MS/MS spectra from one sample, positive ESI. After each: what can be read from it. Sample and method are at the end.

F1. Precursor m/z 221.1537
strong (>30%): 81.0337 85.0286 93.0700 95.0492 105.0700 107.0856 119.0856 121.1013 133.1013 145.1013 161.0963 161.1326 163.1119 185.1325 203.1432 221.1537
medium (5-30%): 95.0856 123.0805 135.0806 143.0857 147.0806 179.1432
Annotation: Composition C14H21O2+; not identified further. Observed at 533 s.
Fragment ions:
  81.0337 C5H5O+
  85.0286 C4H5O2+
  93.0700 C7H9+
  95.0492 C6H7O+
  95.0856 C7H11+
  105.0700 C8H9+
  107.0856 C8H11+
  119.0856 C9H11+
  121.1013 C9H13+
  123.0805 C8H11O+ (loss of C6H10O)
  133.1013 C10H13+ (loss of C4H8O2)
  135.0806 C9H11O+ (loss of C5H10O)
  143.0857 C11H11+ (loss of C3H10O2)
  145.1013 C11H13+ (loss of C3H8O2)
  147.0806 C10H11O+ (loss of C4H10O)
  161.0963 C11H13O+ (loss of C3H8O)
  161.1326 C12H17+ (loss of C2H4O2)
  163.1119 C11H15O+ (loss of C3H6O)
  179.1432 C12H19O+ (loss of C2H2O)
  185.1325 C14H17+ (loss of 2 H2O)
  203.1432 C14H19O+ (loss of H2O)
  221.1537 C14H21O2+ precursor

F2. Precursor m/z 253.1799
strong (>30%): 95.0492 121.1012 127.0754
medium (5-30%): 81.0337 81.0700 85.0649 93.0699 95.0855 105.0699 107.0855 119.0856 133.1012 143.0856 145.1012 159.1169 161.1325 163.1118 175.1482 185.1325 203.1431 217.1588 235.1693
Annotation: Composition C15H25O3+; not identified further. Observed at 536 s.
Fragment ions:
  81.0337 C5H5O+
  81.0700 C6H9+
  85.0649 C5H9O+
  93.0699 C7H9+
  95.0492 C6H7O+
  95.0855 C7H11+
  105.0699 C8H9+
  107.0855 C8H11+
  119.0856 C9H11+
  121.1012 C9H13+
  127.0754 C7H11O2+
  133.1012 C10H13+
  159.1169 C12H15+ (loss of C3H10O3)
  161.1325 C12H17+ (loss of C3H8O3)
  163.1118 C11H15O+ (loss of C4H10O2)
  175.1482 C13H19+ (loss of C2H6O3)
  185.1325 C14H17+ (loss of CH8O3)
  203.1431 C14H19O+ (loss of CH6O2)
  217.1588 C15H21O+ (loss of 2 H2O)
  235.1693 C15H23O2+ (loss of H2O)

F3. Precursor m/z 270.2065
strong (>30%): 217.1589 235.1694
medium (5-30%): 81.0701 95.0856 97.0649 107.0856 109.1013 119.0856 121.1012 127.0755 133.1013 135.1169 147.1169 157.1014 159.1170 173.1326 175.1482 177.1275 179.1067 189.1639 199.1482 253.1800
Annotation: Likely formula C15H24O3 ([M+NH4]+, ion C15H28NO3+). Observed at 536 s.
Fragment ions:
  81.0701 C6H9+
  95.0856 C7H11+
  97.0649 C6H9O+
  107.0856 C8H11+
  109.1013 C8H13+
  119.0856 C9H11+
  121.1012 C9H13+
  127.0755 C7H11O2+
  133.1013 C10H13+
  135.1169 C10H15+
  147.1169 C11H15+
  157.1014 C12H13+
  159.1170 C12H15+
  173.1326 C13H17+ (loss of C2H11NO3)
  175.1482 C13H19+ (loss of C2H9NO3)
  177.1275 C12H17O+ (loss of C3H11NO2)
  189.1639 C14H21+ (loss of CH7NO3)
  199.1482 C15H19+ (loss of H9NO3)
  217.1589 C15H21O+ (loss of 2 H2O + NH3)
  235.1694 C15H23O2+ (loss of H2O + NH3)
  253.1800 C15H25O3+ (loss of NH3)

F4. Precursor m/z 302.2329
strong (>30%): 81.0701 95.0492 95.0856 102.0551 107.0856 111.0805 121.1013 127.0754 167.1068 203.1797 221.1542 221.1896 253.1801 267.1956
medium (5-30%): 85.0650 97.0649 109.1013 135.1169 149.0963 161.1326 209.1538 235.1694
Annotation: Composition C16H32NO4+; not identified further. Observed at 536 s.
Fragment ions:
  81.0701 C6H9+
  85.0650 C5H9O+
  95.0492 C6H7O+
  95.0856 C7H11+
  97.0649 C6H9O+
  107.0856 C8H11+
  109.1013 C8H13+
  111.0805 C7H11O+
  121.1013 C9H13+
  127.0754 C7H11O2+
  135.1169 C10H15+
  149.0963 C10H13O+
  161.1326 C12H17+
  203.1797 C15H23+ (loss of CH9NO4)
  209.1538 C13H21O2+ (loss of C3H11NO2)
  221.1542 C14H21O2+ (loss of C2H11NO2)
  221.1896 C15H25O+ (loss of CH7NO3)
  235.1694 C15H23O2+ (loss of CH9NO2)
  253.1801 C15H25O3+ (loss of CH7NO)
  267.1956 C16H27O3+ (loss of H2O + NH3)

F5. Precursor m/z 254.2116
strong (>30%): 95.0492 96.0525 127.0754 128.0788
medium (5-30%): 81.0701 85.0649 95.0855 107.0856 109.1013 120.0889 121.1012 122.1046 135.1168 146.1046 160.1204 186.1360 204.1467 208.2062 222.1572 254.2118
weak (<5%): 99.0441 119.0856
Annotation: Composition C15H28NO2+; not identified further. Observed at 537 s.
Fragment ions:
  81.0701 C6H9+
  85.0649 C5H9O+
  95.0492 C6H7O+
  95.0855 C7H11+
  99.0441 C5H7O2+
  107.0856 C8H11+
  109.1013 C8H13+
  119.0856 C9H11+
  121.1012 C9H13+
  127.0754 C7H11O2+
  135.1168 C10H15+
  208.2062 C14H26N+ (loss of CH2O2)
  254.2118 C15H28NO2+ precursor

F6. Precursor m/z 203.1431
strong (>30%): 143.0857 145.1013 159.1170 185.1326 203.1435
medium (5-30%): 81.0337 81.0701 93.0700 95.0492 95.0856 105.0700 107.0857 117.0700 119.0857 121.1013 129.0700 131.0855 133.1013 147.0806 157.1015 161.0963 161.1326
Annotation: Level 3: related to the [M+H-2H2O]+ ion of Dihydrojasmonic Acid, CCCCCC1C(=O)CCC1CC(=O)O, with +C2H2 (+26.0157 Da). (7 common, 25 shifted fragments) Ion formula C14H19O+. Reads as C2H2 more (two carbons and a double bond). The formula is firmer than the structure. Possibly an in-source product of F2. Observed at 537 s.
Fragment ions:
  81.0337 C5H5O+
  81.0701 C6H9+
  93.0700 C7H9+
  95.0492 C6H7O+
  95.0856 C7H11+
  105.0700 C8H9+ (loss of C6H10O)
  107.0857 C8H11+ (loss of C6H8O)
  117.0700 C9H9+ (loss of C5H10O)
  119.0857 C9H11+ (loss of C5H8O)
  121.1013 C9H13+ (loss of C5H6O)
  131.0855 C10H11+ (loss of C4H8O)
  133.1013 C10H13+ (loss of C4H6O)
  143.0857 C11H11+ (loss of C3H8O)
  145.1013 C11H13+ (loss of C3H6O)
  147.0806 C10H11O+ (loss of C4H8)
  157.1015 C12H13+ (loss of C2H6O)
  159.1170 C12H15+ (loss of C2H4O)
  161.0963 C11H13O+ (loss of C3H6)
  161.1326 C12H17+ (loss of C2H2O)
  185.1326 C14H17+ (loss of H2O)
  203.1435 C14H19O+ precursor

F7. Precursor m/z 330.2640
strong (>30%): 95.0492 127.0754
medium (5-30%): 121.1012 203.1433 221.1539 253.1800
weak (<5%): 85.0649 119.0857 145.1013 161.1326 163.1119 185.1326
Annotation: Likely formula C18H32O4 ([M+NH4]+, ion C18H36NO4+). Observed at 539 s.
Fragment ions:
  95.0492 C6H7O+
  121.1012 C9H13+
  127.0754 C7H11O2+
  253.1800 C15H25O3+ (loss of C3H11NO)

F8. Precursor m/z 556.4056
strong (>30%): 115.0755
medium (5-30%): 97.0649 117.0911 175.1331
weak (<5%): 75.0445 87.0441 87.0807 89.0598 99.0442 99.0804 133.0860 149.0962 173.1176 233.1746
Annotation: Likely formula C27H54O10 ([M+NH4]+, ion C27H58NO10+). Observed at 541 s.
Fragment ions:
  97.0649 C6H9O+
  115.0755 C6H11O2+
  117.0911 C6H13O2+
  173.1176 C9H17O3+
  175.1331 C9H19O3+
  233.1746 C12H25O4+

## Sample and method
Source given for the study: environmental samples
Instrument: Q Exactive
Study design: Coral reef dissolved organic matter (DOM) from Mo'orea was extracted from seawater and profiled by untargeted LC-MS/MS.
Material: seawater DOM (PPL extract)
Setting: coral reef, Mo'orea
Method: Q Exactive LC-MS/MS, PPL extract
Study: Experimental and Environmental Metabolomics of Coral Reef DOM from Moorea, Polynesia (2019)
